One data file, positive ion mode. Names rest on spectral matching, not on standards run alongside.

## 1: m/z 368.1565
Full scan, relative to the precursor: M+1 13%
peak 368.156 0.55 C15H22N5O6+ precursor
peak 350.146 0.63 C15H20N5O5+ (H2O lost)
peak 267.109 0.15 C11H15N4O4+
peak 249.098 1.00 C11H13N4O3+
peak 239.113 0.08 C10H15N4O3+
peak 221.103 0.94 C10H13N4O2+
peak 204.077 0.12 C10H10N3O2+
peak 176.082 0.43 C9H10N3O+
peak 166.062 0.09 C7H8N3O2+
peak 110.071 0.65 C5H8N3+
Annotation?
The ion is C15H22N5O6+. RT = 1.7 min Energy setting: 32.
Candidates, with the chance of each: CC(O)C(NC(=O)C(Cc1cnc[nH]1)NC(=O)C(N)CCC(=O)O)C(=O)O as [M+H-H2O]+ 0.18 | O=C1CCC(C(=O)NC(Cc2cnc[nH]2)C(=O)NC(CCO)C(=O)O)N1 as [M+H]+ (in silico) 0.03 | something else 0.79

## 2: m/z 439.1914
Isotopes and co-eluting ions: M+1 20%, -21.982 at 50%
peak 439.191 1.00 C16H28N6NaO7+ precursor
peak 422.165 0.10 C16H25N5NaO7+ (NH3 lost)
peak 394.170 0.17 C15H25N5NaO6+ (CH3NO lost)
peak 377.145 0.01
peak 311.133 0.25 C11H20N4NaO5+
peak 293.121 0.05
peak 265.127 0.20 C10H18N4NaO3+
peak 212.064 0.22 C6H11N3NaO4+
peak 194.053 0.04
peak 109.037 0.01 C3H6N2NaO+
Best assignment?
Likely formula C16H28N6O7 ([M+Na]+, ion C16H28N6NaO7+). Likely class: Polypeptides. Another ion of the same compound would help confirm this. RT = 1.8 min Energy setting: 32.

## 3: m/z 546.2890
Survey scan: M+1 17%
peak 546.289 1.00 C22H40N7O9+ precursor
peak 431.258 0.09
peak 275.171 0.13
peak 258.145 0.27 C11H20N3O4+
peak 257.162 0.15 C11H21N4O3+
peak 240.136 0.11
peak 129.102 0.26 C6H13N2O+
peak 101.071 0.19 C4H9N2O+
peak 84.045 0.11 C4H6NO+
peak 72.081 0.48 C4H10N+
Identity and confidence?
Likely formula C22H39N7O9 ([M+H]+, ion C22H40N7O9+). Likely class: Polypeptides. RT = 1.7 min Energy setting: 32.
Candidates for C22H39N7O9 [M+H]+, with the chance of each: CC(C)C(NC(=O)CNC(=O)C(N)CC(=O)O)C(=O)NC(CCC(N)=O)C(=O)NC(CCCCN)C(=O)O (in silico) 0.21 | something else 0.79

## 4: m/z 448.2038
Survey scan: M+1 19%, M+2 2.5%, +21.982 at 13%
peak 234.109 1.00 C8H16N3O5+
peak 217.082 0.24 C8H13N2O5+
peak 216.098 0.11 C8H14N3O4+
peak 215.103 0.17 C9H15N2O4+
peak 199.071 0.11 C8H11N2O4+
peak 187.108 0.54 C8H15N2O3+
peak 147.077 0.49 C5H11N2O3+
peak 130.050 0.26 C5H8NO3+
peak 72.081 0.10 C4H10N+
peak 60.045 0.13 C2H6NO+
What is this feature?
Likely formula C17H29N5O9 ([M+H]+, ion C17H30N5O9+). Likely class: Polypeptides. RT = 1.8 min Energy setting: 32.
Candidates for C17H29N5O9 [M+H]+, with the chance of each: CC(C)C(NC(=O)C(N)CC(=O)O)C(=O)NC(CO)C(=O)NC(CCC(N)=O)C(=O)O (in silico) 0.18 | something else 0.82

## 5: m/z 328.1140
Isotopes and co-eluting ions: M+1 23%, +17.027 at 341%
peak 310.112 0.29
peak 282.115 0.21
peak 264.099 0.15 C12H14N3O4+ (CH2O2 + H2O lost)
peak 199.071 1.00 C8H11N2O4+
peak 153.066 0.17 C7H9N2O2+
peak 128.071 0.16 C6H10NO2+
peak 110.059 0.38
peak 102.055 0.22 C4H8NO2+
peak 84.045 0.22 C4H6NO+
peak 82.065 0.15 C5H8N+
Which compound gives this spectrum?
The ion is C13H18N3O7+. RT = 1.9 min Energy setting: 32.

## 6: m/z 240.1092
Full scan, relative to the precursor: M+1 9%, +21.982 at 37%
peak 240.109 0.89 C9H14N5O3+ precursor
peak 222.099 0.35 C9H12N5O2+ (H2O lost)
peak 196.083 1.00 C7H10N5O2+ (C2H4O lost)
peak 195.075 0.09
peak 180.088 0.17 C7H10N5O+ (C2H4O2 lost)
peak 179.081 0.18
peak 168.088 0.48 C6H10N5O+ (C3H4O2 lost)
peak 166.072 0.22 C6H8N5O+ (piece *C1=Nc2c([nH]c(N)nc2=O)NC1)
peak 165.065 0.57 C6H7N5O+•
peak 154.073 0.11 C5H8N5O+ (C4H6O2 lost)
Identity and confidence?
Neutral formula C9H13N5O3 ([M+H]+); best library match Dihydrobiopterin, SMILES c12c([nH]c(N)nc1=O)NCC(C(O)C(C)O)=N2. Compound class: Organoheterocyclic compounds > Pteridines and derivatives. RT = 1.8 min Energy setting: 32.

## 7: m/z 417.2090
peak 271.140 0.96 C11H19N4O4+
peak 254.115 0.16 C11H16N3O4+
peak 246.145 0.16 C10H20N3O4+
peak 243.146 0.15 C10H19N4O3+
peak 212.103 0.18 C9H14N3O3+
peak 172.072 0.83 C6H10N3O3+
peak 147.077 1.00 C5H11N2O3+
peak 144.077 0.30 C5H10N3O2+
peak 130.050 0.40 C5H8NO3+
peak 72.081 0.63 C4H10N+
What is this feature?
Likely formula C16H28N6O7 ([M+H]+, ion C16H29N6O7+). Likely class: Polypeptides. RT = 1.7 min Energy setting: 32.
Candidates for C16H28N6O7 [M+H]+, with the chance of each: CC(C)C(NC(=O)CNC(=O)C(N)CC(N)=O)C(=O)NC(CCC(N)=O)C(=O)O (in silico) 0.18 | something else 0.82

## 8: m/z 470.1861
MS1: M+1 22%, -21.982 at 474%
peak 470.186 1.00 C17H29N5NaO9+ precursor
peak 453.159 0.06 C17H26N4NaO9+ (NH3 lost)
peak 425.164 0.08 C16H26N4NaO8+ (CH3NO lost)
peak 355.159 0.25 C13H24N4NaO6+
peak 342.127 0.26
peak 324.116 0.06
peak 310.137 0.07
peak 227.100 0.10 C8H16N2NaO4+
peak 169.058 0.06 C5H10N2NaO3+
peak 128.032 0.06 C3H7NNaO3+
What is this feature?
Likely formula C17H29N5O9 ([M+Na]+, ion C17H29N5NaO9+). RT = 1.7 min Energy setting: 32.
Candidates for C17H29N5O9 [M+Na]+, with the chance of each: CC(C)C(NC(=O)C(N)CC(=O)O)C(=O)NC(CO)C(=O)NC(CCC(N)=O)C(=O)O (in silico) 0.14 | something else 0.86

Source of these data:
Source: Homo sapiens
Mass spectrometer: Thermo Q Exactive HF-X Orbitrap
Preparation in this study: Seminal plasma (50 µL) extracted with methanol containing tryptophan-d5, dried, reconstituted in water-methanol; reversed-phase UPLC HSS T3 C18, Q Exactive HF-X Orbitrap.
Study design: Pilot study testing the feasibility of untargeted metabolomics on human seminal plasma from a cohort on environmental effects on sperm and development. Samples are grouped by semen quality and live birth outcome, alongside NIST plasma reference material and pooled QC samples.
Birth outcome: Not-live birth
Material: seminal plasma
Clinical group: low semen quality
Sample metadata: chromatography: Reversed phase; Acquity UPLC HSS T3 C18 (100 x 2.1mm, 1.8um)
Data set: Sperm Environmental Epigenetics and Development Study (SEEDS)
